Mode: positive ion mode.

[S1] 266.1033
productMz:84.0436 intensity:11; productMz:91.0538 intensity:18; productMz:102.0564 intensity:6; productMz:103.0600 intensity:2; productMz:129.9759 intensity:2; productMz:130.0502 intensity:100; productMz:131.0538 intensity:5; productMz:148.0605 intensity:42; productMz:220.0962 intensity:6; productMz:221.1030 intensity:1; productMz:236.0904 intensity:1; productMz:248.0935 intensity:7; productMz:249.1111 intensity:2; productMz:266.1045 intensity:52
Level 2: N-Phenylacetylglutamic acid | C13H15NO5 | [M+H]+ | O=C(O)CCC(NC(=O)Cc1ccccc1)C(=O)O. Observed at 114 s.
Peak assignments: m/z 266.1045 C13H16NO5+ precursor; m/z 148.0605 C5H10NO4+ from *NC(CCC(=O)O)C(=O)O; m/z 130.0502 C5H8NO3+; m/z 91.0538 C7H7+ benzyl/tropylium; m/z 84.0436 C4H6NO+

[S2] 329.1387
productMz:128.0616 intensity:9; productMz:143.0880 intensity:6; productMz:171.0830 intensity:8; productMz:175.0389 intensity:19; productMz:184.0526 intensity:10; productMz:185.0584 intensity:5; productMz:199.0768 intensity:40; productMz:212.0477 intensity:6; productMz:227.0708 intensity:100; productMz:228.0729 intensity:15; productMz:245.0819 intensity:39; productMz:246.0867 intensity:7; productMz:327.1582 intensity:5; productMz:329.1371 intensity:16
Ion formula C19H21O5+; adduct and structure open. Observed at 394 s.
Peak assignments: m/z 329.1371 C19H21O5+ precursor; m/z 245.0819 C14H13O4+ (loss of C5H8O); m/z 227.0708 C14H11O3+; m/z 199.0768 C13H11O2+; m/z 184.0526 C12H8O2+•; m/z 175.0389 C10H7O3+
Possible structures for C19H22O6 [M+H-H2O]+ (probability): 8% CC(C)CC(=O)OC1C(O)c2c(ccc3ccc(=O)oc23)OC1(C)C; 5% CC(C)CC(=O)OC1c2c(ccc3ccc(=O)oc23)OC(C)(C)C1O; 87% something else

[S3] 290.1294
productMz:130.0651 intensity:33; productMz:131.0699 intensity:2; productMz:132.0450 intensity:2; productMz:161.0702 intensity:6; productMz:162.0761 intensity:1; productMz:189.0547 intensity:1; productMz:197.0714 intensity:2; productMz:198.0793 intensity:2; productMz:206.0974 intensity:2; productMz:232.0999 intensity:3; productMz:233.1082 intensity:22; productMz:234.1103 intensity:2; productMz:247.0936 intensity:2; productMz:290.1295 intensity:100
Likely formula C18H15N3O ([M+H]+, ion C18H16N3O+). Observed at 224 s.
Peak assignments: m/z 290.1295 C18H16N3O+ precursor; m/z 233.1082 C16H13N2+ (loss of C2H3NO); m/z 206.0974 C15H12N+ (loss of C3H4N2O); m/z 197.0714 C12H9N2O+ (loss of C6H7N); m/z 132.0450 C8H6NO+; m/z 130.0651 C9H8N+

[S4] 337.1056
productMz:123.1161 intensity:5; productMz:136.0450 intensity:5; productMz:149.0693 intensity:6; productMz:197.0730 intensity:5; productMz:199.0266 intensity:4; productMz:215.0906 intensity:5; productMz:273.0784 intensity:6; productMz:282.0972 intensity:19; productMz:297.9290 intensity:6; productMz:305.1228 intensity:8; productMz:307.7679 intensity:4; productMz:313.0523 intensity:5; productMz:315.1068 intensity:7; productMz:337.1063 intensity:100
Not annotated. Observed at 245 s.

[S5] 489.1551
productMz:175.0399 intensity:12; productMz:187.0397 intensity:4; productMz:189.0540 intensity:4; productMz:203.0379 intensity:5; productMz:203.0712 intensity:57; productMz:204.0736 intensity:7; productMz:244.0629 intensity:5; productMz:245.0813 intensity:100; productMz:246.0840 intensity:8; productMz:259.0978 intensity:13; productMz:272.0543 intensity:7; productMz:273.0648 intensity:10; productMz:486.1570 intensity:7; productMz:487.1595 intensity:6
Ion formula C28H25O8+; adduct and structure open. Observed at 386 s.
Peak assignments: m/z 259.0978 C15H15O4+; m/z 245.0813 C14H13O4+; m/z 203.0712 C12H11O3+; m/z 187.0397 C11H7O3+; m/z 175.0399 C10H7O3+

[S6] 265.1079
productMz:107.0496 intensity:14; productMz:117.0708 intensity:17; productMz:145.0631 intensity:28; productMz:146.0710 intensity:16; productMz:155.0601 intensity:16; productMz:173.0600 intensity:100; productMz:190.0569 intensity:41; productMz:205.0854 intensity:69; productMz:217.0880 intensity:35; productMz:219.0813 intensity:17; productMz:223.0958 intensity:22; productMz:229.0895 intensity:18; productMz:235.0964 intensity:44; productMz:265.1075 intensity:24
Ion formula C14H17O5+; adduct and structure open. Observed at 212 s.
Peak assignments: m/z 265.1075 C14H17O5+ precursor; m/z 235.0964 C13H15O4+ (loss of CH2O); m/z 205.0854 C12H13O3+ (loss of C2H4O2); m/z 173.0600 C11H9O2+ (loss of C3H8O3); m/z 117.0708 C9H9+; m/z 107.0496 C7H7O+

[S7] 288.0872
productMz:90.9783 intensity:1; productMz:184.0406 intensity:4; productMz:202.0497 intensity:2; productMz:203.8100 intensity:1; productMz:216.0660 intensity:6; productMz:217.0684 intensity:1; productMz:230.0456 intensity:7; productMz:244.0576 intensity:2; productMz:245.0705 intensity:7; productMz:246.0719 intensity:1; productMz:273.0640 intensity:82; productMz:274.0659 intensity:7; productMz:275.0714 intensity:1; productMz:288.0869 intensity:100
Likely formula C15H13NO5 ([M+H]+, ion C15H14NO5+). Observed at 249 s.
Peak assignments: m/z 288.0869 C15H14NO5+ precursor; m/z 273.0640 C14H11NO5+•; m/z 230.0456 C12H8NO4+ (loss of C3H6O); m/z 216.0660 C12H10NO3+ (loss of C3H4O2); m/z 184.0406 C11H6NO2+

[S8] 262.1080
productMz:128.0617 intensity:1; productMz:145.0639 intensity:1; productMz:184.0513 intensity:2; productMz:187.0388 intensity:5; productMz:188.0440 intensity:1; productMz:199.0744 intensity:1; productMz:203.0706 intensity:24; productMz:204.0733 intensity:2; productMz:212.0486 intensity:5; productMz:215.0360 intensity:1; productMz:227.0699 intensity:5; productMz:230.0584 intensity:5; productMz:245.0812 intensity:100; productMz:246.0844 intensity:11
Ion formula C14H16NO4+; adduct and structure open. Observed at 232 s.
Peak assignments: m/z 245.0812 C14H13O4+ (loss of NH3); m/z 227.0699 C14H11O3+ (loss of H2O + NH3); m/z 203.0706 C12H11O3+ (loss of C2H5NO); m/z 187.0388 C11H7O3+ (loss of C3H9NO)

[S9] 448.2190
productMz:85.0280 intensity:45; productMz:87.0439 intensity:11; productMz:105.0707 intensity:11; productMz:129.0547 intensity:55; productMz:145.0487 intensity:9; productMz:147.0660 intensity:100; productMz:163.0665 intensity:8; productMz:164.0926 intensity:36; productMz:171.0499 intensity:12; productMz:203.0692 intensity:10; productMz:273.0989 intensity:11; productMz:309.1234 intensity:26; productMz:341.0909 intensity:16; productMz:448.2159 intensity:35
Ion formula C20H34NO10+; adduct and structure open. Likely class: Organooxygen compounds. Observed at 127 s.
Peak assignments: m/z 448.2159 C20H34NO10+ precursor; m/z 171.0499 C4H11O7+; m/z 164.0926 C6H14NO4+; m/z 147.0660 C6H11O4+; m/z 129.0547 C6H9O3+; m/z 105.0707 C8H9+; m/z 87.0439 C4H7O2+; m/z 85.0280 C4H5O2+

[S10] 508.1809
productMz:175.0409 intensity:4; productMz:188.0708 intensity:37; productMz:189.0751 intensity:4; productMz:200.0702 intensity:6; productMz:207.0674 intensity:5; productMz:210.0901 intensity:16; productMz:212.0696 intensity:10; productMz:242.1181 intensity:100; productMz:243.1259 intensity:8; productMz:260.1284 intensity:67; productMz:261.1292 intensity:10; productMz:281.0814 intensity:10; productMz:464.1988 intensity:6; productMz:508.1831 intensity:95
Likely formula C24H29NO11 ([M+H]+, ion C24H30NO11+). Likely class: Quinolines and derivatives. Observed at 148 s.
Peak assignments: m/z 508.1831 C24H30NO11+ precursor; m/z 281.0814 C17H13O4+; m/z 260.1284 C15H18NO3+; m/z 242.1181 C15H16NO2+; m/z 210.0901 C11H14O4+•; m/z 200.0702 C12H10NO2+; m/z 188.0708 C11H10NO2+

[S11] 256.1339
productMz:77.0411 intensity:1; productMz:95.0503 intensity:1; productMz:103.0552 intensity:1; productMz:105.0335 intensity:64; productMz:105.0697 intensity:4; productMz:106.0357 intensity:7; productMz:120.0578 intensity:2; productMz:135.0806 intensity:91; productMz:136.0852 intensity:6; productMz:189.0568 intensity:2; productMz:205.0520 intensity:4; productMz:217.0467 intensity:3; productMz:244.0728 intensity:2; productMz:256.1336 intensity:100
Ion formula C16H18NO2+; adduct and structure open. Observed at 279 s.
Peak assignments: m/z 256.1336 C16H18NO2+ precursor; m/z 135.0806 C9H11O+; m/z 105.0697 C8H9+; m/z 105.0335 C7H5O+

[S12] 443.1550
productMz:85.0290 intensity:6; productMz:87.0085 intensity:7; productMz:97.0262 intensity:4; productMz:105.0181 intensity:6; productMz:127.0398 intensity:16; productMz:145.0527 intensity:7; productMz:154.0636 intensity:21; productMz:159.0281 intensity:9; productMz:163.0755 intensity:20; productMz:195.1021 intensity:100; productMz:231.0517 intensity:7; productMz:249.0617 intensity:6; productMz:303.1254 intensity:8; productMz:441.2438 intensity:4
Likely formula C20H26O11 ([M+H]+, ion C20H27O11+). Observed at 197 s.
Peak assignments: m/z 249.0617 C9H13O8+; m/z 195.1021 C11H15O3+; m/z 163.0755 C10H11O2+; m/z 154.0636 C8H10O3+•; m/z 127.0398 C6H7O3+; m/z 105.0181 C3H5O4+; m/z 87.0085 C3H3O3+; m/z 85.0290 C4H5O2+

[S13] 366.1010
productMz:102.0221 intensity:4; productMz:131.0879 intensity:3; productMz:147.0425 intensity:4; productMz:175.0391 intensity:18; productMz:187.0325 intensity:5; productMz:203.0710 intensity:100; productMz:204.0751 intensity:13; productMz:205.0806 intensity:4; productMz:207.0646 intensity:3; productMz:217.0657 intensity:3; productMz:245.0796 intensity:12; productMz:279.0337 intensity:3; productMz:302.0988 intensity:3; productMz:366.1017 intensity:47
Ion formula C17H20NO6S+; adduct and structure open. Observed at 145 s.
Peak assignments: m/z 366.1017 C17H20NO6S+ precursor; m/z 203.0710 C12H11O3+; m/z 175.0391 C10H7O3+

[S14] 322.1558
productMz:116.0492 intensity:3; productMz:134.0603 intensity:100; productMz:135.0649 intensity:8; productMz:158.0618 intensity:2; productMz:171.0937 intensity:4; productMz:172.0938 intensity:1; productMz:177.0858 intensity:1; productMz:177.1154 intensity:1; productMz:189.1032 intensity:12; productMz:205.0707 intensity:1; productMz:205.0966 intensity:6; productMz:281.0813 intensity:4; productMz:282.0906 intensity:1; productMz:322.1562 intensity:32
Likely formula C19H19N3O2 ([M+H]+, ion C19H20N3O2+). Observed at 282 s.
Peak assignments: m/z 322.1562 C19H20N3O2+ precursor; m/z 189.1032 C11H13N2O+; m/z 134.0603 C8H8NO+
Possible structures for C19H19N3O2 [M+H]+ (probability): 13% CNc1ccccc1C(=O)N1CCOC(c2cccc(C#N)c2)C1 (in silico); 87% something else

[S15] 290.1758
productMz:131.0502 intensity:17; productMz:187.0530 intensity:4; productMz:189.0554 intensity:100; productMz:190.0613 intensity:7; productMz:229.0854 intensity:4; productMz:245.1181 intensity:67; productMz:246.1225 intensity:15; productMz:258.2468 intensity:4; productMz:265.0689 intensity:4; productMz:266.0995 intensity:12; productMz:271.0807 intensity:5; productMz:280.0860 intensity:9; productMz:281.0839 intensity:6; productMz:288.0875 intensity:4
Ion formula C17H24NO3+; adduct and structure open. Observed at 380 s.
Peak assignments: m/z 245.1181 C15H17O3+ (loss of C2H7N); m/z 189.0554 C11H9O3+; m/z 131.0502 C9H7O+

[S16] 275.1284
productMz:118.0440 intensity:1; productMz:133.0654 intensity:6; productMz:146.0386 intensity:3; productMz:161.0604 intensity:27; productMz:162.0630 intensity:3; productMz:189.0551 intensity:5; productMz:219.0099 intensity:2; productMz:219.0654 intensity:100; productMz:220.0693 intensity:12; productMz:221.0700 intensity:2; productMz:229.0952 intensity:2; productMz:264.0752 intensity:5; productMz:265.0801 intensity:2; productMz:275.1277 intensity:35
Likely formula C16H18O4 ([M+H]+, ion C16H19O4+). Likely class: Coumarins and derivatives. Observed at 405 s.
Peak assignments: m/z 275.1277 C16H19O4+ precursor; m/z 219.0654 C12H11O4+ (loss of C4H8); m/z 189.0551 C11H9O3+ (loss of C5H10O); m/z 161.0604 C10H9O2+; m/z 133.0654 C9H9O+
Possible structures for C16H18O4 [M+H]+ (probability): 12% Coumurrayin, COc1cc(OC)c2ccc(=O)oc2c1CC=C(C)C; 88% something else

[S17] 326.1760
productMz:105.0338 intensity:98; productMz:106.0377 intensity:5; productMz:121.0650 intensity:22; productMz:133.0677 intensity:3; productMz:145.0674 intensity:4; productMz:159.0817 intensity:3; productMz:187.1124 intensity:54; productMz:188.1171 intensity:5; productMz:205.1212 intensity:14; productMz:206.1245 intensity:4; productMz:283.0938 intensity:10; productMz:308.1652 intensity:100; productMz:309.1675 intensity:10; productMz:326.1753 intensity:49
Likely formula C20H23NO3 ([M+H]+, ion C20H24NO3+). Observed at 320 s.
Peak assignments: m/z 326.1753 C20H24NO3+ precursor; m/z 308.1652 C20H22NO2+ (loss of H2O); m/z 187.1124 C13H15O+; m/z 121.0650 C8H9O+; m/z 105.0338 C7H5O+

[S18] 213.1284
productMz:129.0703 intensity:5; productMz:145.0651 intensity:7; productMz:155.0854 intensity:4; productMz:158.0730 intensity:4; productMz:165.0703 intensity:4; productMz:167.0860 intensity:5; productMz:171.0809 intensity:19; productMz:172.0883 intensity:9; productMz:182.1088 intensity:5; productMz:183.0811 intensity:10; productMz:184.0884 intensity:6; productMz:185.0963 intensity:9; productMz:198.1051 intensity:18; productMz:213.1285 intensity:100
Ion formula C15H17O+; adduct and structure open. Observed at 360 s.
Peak assignments: m/z 213.1285 C15H17O+ precursor; m/z 198.1051 C14H14O+•; m/z 185.0963 C13H13O+ (loss of C2H4); m/z 184.0884 C13H12O+•; m/z 183.0811 C13H11O+ (loss of C2H6); m/z 182.1088 C14H14+•; m/z 172.0883 C12H12O+•; m/z 171.0809 C12H11O+ (loss of C3H6); m/z 167.0860 C13H11+ (loss of C2H6O); m/z 165.0703 C13H9+ (loss of C2H8O); m/z 158.0730 C11H10O+•; m/z 155.0854 C12H11+ (loss of C3H6O); m/z 145.0651 C10H9O+ (loss of C5H8); m/z 129.0703 C10H9+ (loss of C5H8O)

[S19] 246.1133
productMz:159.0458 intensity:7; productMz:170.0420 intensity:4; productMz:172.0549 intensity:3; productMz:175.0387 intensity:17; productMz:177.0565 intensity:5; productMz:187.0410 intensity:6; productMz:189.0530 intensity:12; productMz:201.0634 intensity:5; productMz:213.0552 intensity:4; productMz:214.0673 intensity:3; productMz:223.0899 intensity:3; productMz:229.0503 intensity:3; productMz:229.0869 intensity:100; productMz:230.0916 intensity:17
Ion formula C14H16NO3+; adduct and structure open. Another ion of the same compound would help confirm this. Observed at 330 s.
Peak assignments: m/z 229.0869 C14H13O3+ (loss of NH3); m/z 175.0387 C10H7O3+ (loss of C4H9N)

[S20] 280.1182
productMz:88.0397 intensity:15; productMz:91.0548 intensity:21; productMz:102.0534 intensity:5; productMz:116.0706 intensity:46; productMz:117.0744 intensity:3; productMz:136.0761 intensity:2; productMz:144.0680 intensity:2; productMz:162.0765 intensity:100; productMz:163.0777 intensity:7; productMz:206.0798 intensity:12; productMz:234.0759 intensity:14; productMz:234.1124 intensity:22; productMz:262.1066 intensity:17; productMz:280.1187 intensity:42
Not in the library, but it fragments like N-Phenylacetylglutamic acid (O=C(O)CCC(NC(=O)Cc1ccccc1)C(=O)O) offset by +14.0157 = +CH2. 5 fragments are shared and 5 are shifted. So [M+H]+ of C14H17NO5. The formula is firmer than the structure. Observed at 171 s.
Peak assignments: m/z 280.1187 C14H18NO5+ precursor; m/z 234.1124 C13H16NO3+ (loss of CH2O2); m/z 234.0759 C12H12NO4+ (loss of C2H6O); m/z 162.0765 C6H12NO4+; m/z 136.0761 C8H10NO+; m/z 116.0706 C5H10NO2+; m/z 91.0548 C7H7+; m/z 88.0397 C3H6NO2+

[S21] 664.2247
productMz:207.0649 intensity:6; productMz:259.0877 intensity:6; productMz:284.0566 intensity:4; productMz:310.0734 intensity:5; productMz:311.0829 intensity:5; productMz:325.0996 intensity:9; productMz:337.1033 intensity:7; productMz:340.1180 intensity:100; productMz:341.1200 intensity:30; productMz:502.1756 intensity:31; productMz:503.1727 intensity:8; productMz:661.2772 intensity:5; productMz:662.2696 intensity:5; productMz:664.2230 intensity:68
Not annotated. Observed at 241 s.

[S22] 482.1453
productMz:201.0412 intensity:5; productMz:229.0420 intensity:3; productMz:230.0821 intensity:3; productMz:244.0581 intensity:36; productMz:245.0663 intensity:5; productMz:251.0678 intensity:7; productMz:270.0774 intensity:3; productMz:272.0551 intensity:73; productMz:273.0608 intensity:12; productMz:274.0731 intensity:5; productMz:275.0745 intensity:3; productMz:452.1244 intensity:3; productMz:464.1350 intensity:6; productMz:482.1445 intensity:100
Likely formula C25H23NO9 ([M+H]+, ion C25H24NO9+). Observed at 317 s.
Peak assignments: m/z 482.1445 C25H24NO9+ precursor; m/z 464.1350 C25H22NO8+ (loss of H2O); m/z 272.0551 C14H10NO5+; m/z 270.0774 C15H12NO4+; m/z 245.0663 C10H13O7+; m/z 244.0581 C10H12O7+•; m/z 230.0821 C13H12NO3+

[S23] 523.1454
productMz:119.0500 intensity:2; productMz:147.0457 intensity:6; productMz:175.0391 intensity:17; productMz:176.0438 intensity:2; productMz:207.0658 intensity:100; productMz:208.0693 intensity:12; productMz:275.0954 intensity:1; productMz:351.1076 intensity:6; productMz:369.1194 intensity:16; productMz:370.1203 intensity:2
Likely formula C24H26O13 ([M+H]+, ion C24H27O13+). Observed at 182 s.
Peak assignments: m/z 369.1194 C17H21O9+; m/z 351.1076 C17H19O8+; m/z 207.0658 C11H11O4+; m/z 175.0391 C10H7O3+

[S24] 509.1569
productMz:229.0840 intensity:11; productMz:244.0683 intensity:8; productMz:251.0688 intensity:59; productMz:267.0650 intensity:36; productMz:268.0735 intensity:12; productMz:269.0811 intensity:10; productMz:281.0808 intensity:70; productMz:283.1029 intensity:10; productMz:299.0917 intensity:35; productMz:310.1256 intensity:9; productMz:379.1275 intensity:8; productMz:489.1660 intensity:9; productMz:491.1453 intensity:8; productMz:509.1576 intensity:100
Level 4: C19H21FN8O8 | [M+H]+. Observed at 339 s.
Peak assignments: m/z 509.1576 C19H22FN8O8+ precursor; m/z 491.1453 C19H20FN8O7+ (loss of H2O); m/z 283.1029 C9H13N7O4+•; m/z 268.0735 C11H11FN3O4+

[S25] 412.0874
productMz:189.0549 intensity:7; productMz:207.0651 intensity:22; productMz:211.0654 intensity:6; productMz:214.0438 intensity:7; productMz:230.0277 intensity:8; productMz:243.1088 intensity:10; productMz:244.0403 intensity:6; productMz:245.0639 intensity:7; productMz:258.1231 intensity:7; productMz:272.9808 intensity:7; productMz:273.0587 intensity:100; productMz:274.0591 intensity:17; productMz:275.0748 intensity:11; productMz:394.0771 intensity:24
C18H17ClF2N3O4+ fits the precursor and fragments; [M+H]+ of C18H16ClF2N3O4. Structure not assigned. Observed at 169 s.
Peak assignments: m/z 394.0771 C18H15ClF2N3O3+ (loss of H2O); m/z 275.0748 C15H13ClFN2+; m/z 273.0587 C15H11ClFN2+; m/z 207.0651 C11H11O4+; m/z 189.0549 C11H9O3+

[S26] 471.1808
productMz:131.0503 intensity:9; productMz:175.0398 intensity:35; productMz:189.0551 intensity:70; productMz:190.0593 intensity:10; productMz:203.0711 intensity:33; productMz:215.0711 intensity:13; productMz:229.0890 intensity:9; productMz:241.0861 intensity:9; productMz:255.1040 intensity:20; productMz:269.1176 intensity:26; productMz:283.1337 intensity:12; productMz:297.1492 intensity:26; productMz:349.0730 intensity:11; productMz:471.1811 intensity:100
Likely formula C29H26O6 ([M+H]+, ion C29H27O6+). Likely class: Coumarins and derivatives. Observed at 405 s.
Peak assignments: m/z 471.1811 C29H27O6+ precursor; m/z 297.1492 C19H21O3+; m/z 283.1337 C18H19O3+; m/z 269.1176 C17H17O3+; m/z 241.0861 C15H13O3+; m/z 215.0711 C13H11O3+; m/z 203.0711 C12H11O3+; m/z 189.0551 C11H9O3+; m/z 175.0398 C10H7O3+; m/z 131.0503 C9H7O+

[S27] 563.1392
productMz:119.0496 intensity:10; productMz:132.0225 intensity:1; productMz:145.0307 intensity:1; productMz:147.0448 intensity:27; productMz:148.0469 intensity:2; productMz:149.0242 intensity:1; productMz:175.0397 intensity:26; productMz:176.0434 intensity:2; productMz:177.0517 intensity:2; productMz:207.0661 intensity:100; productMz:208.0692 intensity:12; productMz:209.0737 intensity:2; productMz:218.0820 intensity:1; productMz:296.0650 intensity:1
Ion formula C26H27O14+; adduct and structure open. Observed at 139 s.
Peak assignments: m/z 207.0661 C11H11O4+; m/z 175.0397 C10H7O3+; m/z 147.0448 C9H7O2+; m/z 119.0496 C8H7O+

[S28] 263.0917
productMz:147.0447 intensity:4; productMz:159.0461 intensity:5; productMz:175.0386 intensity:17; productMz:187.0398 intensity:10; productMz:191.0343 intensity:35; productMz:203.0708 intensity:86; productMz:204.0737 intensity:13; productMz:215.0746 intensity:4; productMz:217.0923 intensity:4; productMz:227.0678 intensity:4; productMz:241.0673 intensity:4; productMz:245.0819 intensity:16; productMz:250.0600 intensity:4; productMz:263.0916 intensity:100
Likely formula C14H14O5 ([M+H]+, ion C14H15O5+). Observed at 162 s.
Peak assignments: m/z 263.0916 C14H15O5+ precursor; m/z 245.0819 C14H13O4+ (loss of H2O); m/z 203.0708 C12H11O3+ (loss of C2H4O2); m/z 191.0343 C10H7O4+ (loss of C4H8O); m/z 187.0398 C11H7O3+ (loss of C3H8O2); m/z 175.0386 C10H7O3+ (loss of C4H8O2); m/z 147.0447 C9H7O2+
Possible structures for C14H14O5 [M+H]+ (probability): 30% Khellactone, CC1(C)Oc2ccc3ccc(=O)oc3c2C(O)C1O; 13% CC1(C)Oc2c(ccc3ccc(=O)oc23)C(O)C1O; 6% CC1(C)Oc2cc3oc(=O)ccc3cc2C(O)C1O; 5% CC1(C)Oc2ccc3c(=O)ccoc3c2C(O)C1O; 46% something else

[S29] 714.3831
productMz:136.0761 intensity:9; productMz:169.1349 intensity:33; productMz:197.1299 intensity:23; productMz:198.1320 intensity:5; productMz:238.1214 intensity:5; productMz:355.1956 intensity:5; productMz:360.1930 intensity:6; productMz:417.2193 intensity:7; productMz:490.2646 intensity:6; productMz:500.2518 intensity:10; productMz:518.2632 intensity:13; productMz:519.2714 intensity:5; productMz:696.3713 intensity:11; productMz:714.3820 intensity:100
Likely formula C35H51N7O9 ([M+H]+, ion C35H52N7O9+). Likely class: Carboxylic acids and derivatives. Observed at 213 s.
Peak assignments: m/z 714.3820 C35H52N7O9+ precursor; m/z 696.3713 C35H50N7O8+ (loss of H2O); m/z 500.2518 C25H34N5O6+; m/z 490.2646 C21H38N4O9+•; m/z 417.2193 C26H29N2O3+; m/z 197.1299 C10H17N2O2+; m/z 169.1349 C9H17N2O+; m/z 136.0761 C8H10NO+
Possible structures for C35H51N7O9 [M+H]+ (probability): 21% CC(C)C1NC(=O)C2CCCN2C(=O)C(C(C)C)NC(=O)C2CCCN2C(=O)C(C(C)O)NC(=O)CNC(=O)C(Cc2ccc(O)cc2)NC1=O (in silico); 79% something else

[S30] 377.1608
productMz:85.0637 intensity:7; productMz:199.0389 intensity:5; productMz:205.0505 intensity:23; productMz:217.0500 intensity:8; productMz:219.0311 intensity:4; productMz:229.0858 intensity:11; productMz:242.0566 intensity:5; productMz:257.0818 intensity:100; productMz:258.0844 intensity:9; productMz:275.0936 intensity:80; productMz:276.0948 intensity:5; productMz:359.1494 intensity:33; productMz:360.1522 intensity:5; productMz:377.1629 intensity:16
Likely formula C20H24O7 ([M+H]+, ion C20H25O7+). Observed at 382 s.
Peak assignments: m/z 377.1629 C20H25O7+ precursor; m/z 359.1494 C20H23O6+ (loss of H2O); m/z 257.0818 C15H13O4+; m/z 229.0858 C14H13O3+; m/z 217.0500 C12H9O4+; m/z 205.0505 C11H9O4+; m/z 199.0389 C12H7O3+

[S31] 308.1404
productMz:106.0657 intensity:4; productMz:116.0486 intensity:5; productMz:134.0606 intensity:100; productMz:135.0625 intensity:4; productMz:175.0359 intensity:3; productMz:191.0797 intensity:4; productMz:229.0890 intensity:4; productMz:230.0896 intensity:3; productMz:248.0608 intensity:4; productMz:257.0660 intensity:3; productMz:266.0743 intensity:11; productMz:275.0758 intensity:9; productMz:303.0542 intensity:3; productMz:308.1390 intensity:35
Likely formula C18H17N3O2 ([M+H]+, ion C18H18N3O2+). Observed at 283 s.
Peak assignments: m/z 308.1390 C18H18N3O2+ precursor; m/z 134.0606 C8H8NO+
Possible structures for C18H17N3O2 [M+H]+ (probability): 37% Anitrazafen, COc1ccc(-c2nnc(C)nc2-c2ccc(OC)cc2)cc1; 7% CNc1ccccc1C(=O)NCC(=O)c1c[nH]c2ccccc12 (in silico); 56% something else

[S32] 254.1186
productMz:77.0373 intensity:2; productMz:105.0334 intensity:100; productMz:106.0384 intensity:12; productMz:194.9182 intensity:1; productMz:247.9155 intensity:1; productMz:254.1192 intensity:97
Ion formula C16H16NO2+; adduct and structure open. Observed at 268 s.
Peak assignments: m/z 254.1192 C16H16NO2+ precursor; m/z 105.0334 C7H5O+

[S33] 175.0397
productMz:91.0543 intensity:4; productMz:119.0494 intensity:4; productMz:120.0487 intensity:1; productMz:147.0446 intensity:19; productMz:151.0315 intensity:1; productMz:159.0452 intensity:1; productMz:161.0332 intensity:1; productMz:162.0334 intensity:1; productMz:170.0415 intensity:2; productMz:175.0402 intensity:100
Ion formula C10H7O3+; adduct and structure open. Observed at 330 s.
Peak assignments: m/z 175.0402 C10H7O3+ precursor; m/z 147.0446 C9H7O2+ (loss of CO); m/z 119.0494 C8H7O+ (loss of C2O2); m/z 91.0543 C7H7+ (loss of C3O3)

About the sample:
Organism: Citrus sinensis
MS platform: maXis 4G
Preparation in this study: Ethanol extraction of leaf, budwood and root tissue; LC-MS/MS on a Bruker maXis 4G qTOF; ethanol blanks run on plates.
Strain: Parson Brown scion
Health: Survivor
Extract: ethanol
Material: Roots
Setting: orchard grove
Disease rating: 2
Genotype: rootstock Sour Orange
Project: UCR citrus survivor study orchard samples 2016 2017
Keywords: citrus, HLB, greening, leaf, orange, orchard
